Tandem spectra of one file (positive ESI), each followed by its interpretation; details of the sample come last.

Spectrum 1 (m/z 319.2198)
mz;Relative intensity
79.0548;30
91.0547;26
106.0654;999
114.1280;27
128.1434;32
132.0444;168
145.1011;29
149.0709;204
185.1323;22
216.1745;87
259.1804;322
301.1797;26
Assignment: Unassigned. RT = 5.6 min

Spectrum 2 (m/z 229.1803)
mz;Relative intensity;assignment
81.0704;226;C6H9+
83.0860;213;C6H11+
91.0546;77;C7H7+
93.0703;139;C7H9+
95.0859;443;C7H11+
97.0651;73;C6H9O+
97.1015;144;C7H13+
105.0702;134;C8H9+
107.0858;135;C8H11+
109.1014;308;C8H13+
119.0856;331;C9H11+
121.1012;107;C9H13+
123.0805;111;C8H11O+
133.1011;332;C10H13+ (loss of C3H12O3)
135.1168;155;C10H15+ (loss of C3H10O3)
137.0960;177;
147.1167;188;C11H15+ (loss of C2H10O3)
149.1324;198;C11H17+ (loss of C2H8O3)
151.1482;209;C11H19+ (loss of C2H6O3)
175.1481;999;C13H19+ (loss of 3 H2O)
193.1593;531;C13H21O+ (loss of 2 H2O)
211.1578;64;
Assignment: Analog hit: 3-hydroxylauric acid | CCCCCCCCCC(O)CC(=O)O | [M+H]+ | delta +12.0000 | +C. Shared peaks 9, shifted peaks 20. Ion C13H25O3+, neutral C13H24O3. The scaffold is a hypothesis. RT = 5.7 min

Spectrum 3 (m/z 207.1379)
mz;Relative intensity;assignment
79.0548;281;C6H7+
81.0704;218;C6H9+
91.0547;218;C7H7+
93.0703;246;C7H9+
95.0496;294;C6H7O+
95.0859;225;C7H11+
105.0702;441;C8H9+
107.0494;358;C7H7O+
107.0858;999;C8H11+
109.0651;353;C7H9O+ (loss of C6H10O)
111.0807;282;C7H11O+ (loss of C6H8O)
119.0857;386;C9H11+ (loss of C4H8O2)
133.0648;606;C9H9O+ (loss of C4H10O)
133.1012;192;C10H13+ (loss of C3H6O2)
135.0804;340;C9H11O+ (loss of C4H8O)
147.0804;191;C10H11O+ (loss of C3H8O)
147.1167;810;C11H15+ (loss of C2H4O2)
161.1324;929;C12H17+ (loss of CH2O2)
165.1273;609;C11H17O+ (loss of C2H2O)
171.1167;217;C13H15+ (loss of 2 H2O)
189.1273;771;C13H17O+ (loss of H2O)
207.1378;780;C13H19O2+ precursor
Assignment: Composition C13H19O2+; not identified further. Estimated probability 1.00. RT = 5.5 min

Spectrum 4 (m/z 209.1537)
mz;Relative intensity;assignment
79.0548;409;C6H7+
81.0704;660;C6H9+
83.0860;335;C6H11+
93.0703;791;C7H9+
95.0859;500;C7H11+
97.0288;160;C5H5O2+
107.0858;999;C8H11+
109.1014;278;C8H13+
119.0856;155;C9H11+ (loss of C4H10O2)
121.0649;240;C8H9O+ (loss of C5H12O)
121.1012;450;C9H13+ (loss of C4H8O2)
123.1169;696;C9H15+ (loss of C4H6O2)
131.0855;291;C10H11+ (loss of C3H10O2)
135.0803;337;C9H11O+ (loss of C4H10O)
135.1167;170;C10H15+ (loss of C3H6O2)
139.0752;177;C8H11O2+ (loss of C5H10)
149.0960;197;C10H13O+ (loss of C3H8O)
149.1324;713;C11H17+ (loss of C2H4O2)
163.1479;973;C12H19+ (loss of CH2O2)
173.1323;438;C13H17+ (loss of 2 H2O)
191.1428;967;C13H19O+ (loss of H2O)
209.1532;305;C13H21O2+ precursor
Assignment: Composition C13H21O2+; not identified further. Estimated probability 1.00. RT = 5.6 min

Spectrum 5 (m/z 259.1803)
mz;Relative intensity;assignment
79.0548;49;C6H7+
91.0546;51;C7H7+
106.0655;999;C7H8N+
114.1281;36;
129.0701;25;
132.0444;273;C8H6NO+
174.0915;29;
175.0954;54;
216.1747;124;C15H22N+ (loss of HNCO)
241.1430;34;
259.1805;183;C16H23N2O+ precursor
Assignment: Composition C16H23N2O+; not identified further. Estimated probability 0.97. RT = 5.6 min

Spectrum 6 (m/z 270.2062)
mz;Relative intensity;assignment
83.0499;60;C5H7O+
95.0861;62;C7H11+
107.0858;51;C8H11+
121.1235;43;
133.0648;110;C9H9O+
147.1171;54;C11H15+
161.1326;91;C12H17+
163.1481;59;C12H19+
165.1276;42;C11H17O+
188.1364;45;
189.1281;61;C13H17O+ (loss of C2H11NO2)
191.1424;58;C13H19O+ (loss of C2H9NO2)
193.1585;81;C13H21O+ (loss of C2H7NO2)
197.1534;222;C12H21O2+ (loss of C3H7NO)
207.1379;85;C13H19O2+ (loss of C2H9NO)
225.1486;999;C13H21O3+ (loss of C2H7N)
270.2066;528;C15H28NO3+ precursor
Assignment: Composition C15H28NO3+; not identified further. Estimated probability 0.99. RT = 5.6 min

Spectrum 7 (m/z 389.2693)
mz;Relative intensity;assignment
95.0860;115;C7H11+
157.1012;81;C12H13+
183.1167;71;C14H15+
197.1321;102;C15H17+
199.1484;89;C15H19+
209.1326;125;C16H17+
211.1478;76;C16H19+
225.1641;97;C17H21+
227.1433;112;C16H19O+
235.1480;150;
243.1372;75;C16H19O2+
245.1533;147;C16H21O2+
253.1585;149;
271.1691;191;C18H23O2+
297.1837;81;
307.2411;82;C23H31+ (loss of CH6O4)
317.2264;254;C24H29+ (loss of H8O4)
335.2367;724;C24H31O+ (loss of 3 H2O)
353.2473;999;C24H33O2+ (loss of 2 H2O)
354.1704;82;
371.2581;383;C24H35O3+ (loss of H2O)
389.2685;92;C24H37O4+ precursor
Assignment: Composition C24H37O4+; not identified further. Class: Steroids and steroid derivatives. Estimated probability 1.00. RT = 5.6 min

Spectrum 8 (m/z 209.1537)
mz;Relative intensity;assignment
79.0548;444;C6H7+
81.0704;690;C6H9+
83.0860;338;C6H11+
93.0703;825;C7H9+
95.0859;482;C7H11+
97.1015;151;C7H13+
107.0494;151;C7H7O+
107.0858;999;C8H11+
109.1014;285;C8H13+
121.0649;224;C8H9O+ (loss of C5H12O)
121.1013;452;C9H13+ (loss of C4H8O2)
123.1169;706;C9H15+ (loss of C4H6O2)
131.0855;302;C10H11+ (loss of C3H10O2)
135.0804;343;C9H11O+ (loss of C4H10O)
135.1167;178;C10H15+ (loss of C3H6O2)
139.0752;187;C8H11O2+ (loss of C5H10)
149.0960;195;C10H13O+ (loss of C3H8O)
149.1324;639;C11H17+ (loss of C2H4O2)
163.1479;972;C12H19+ (loss of CH2O2)
173.1324;393;C13H17+ (loss of 2 H2O)
191.1429;827;C13H19O+ (loss of H2O)
209.1533;234;C13H21O2+ precursor
Assignment: Composition C13H21O2+; not identified further. Estimated probability 1.00. RT = 5.5 min

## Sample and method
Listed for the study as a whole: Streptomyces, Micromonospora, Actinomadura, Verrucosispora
Acquired on: Q Exactive
Study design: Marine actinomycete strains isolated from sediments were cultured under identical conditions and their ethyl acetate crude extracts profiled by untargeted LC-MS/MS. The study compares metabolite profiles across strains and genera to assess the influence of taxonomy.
Medium: medium A1
Strain: PTE-036
Material: bacterial culture crude extract
Extract: ethyl acetate
Method: Q Exactive, C18, positive mode
Time: 7 days
Dataset: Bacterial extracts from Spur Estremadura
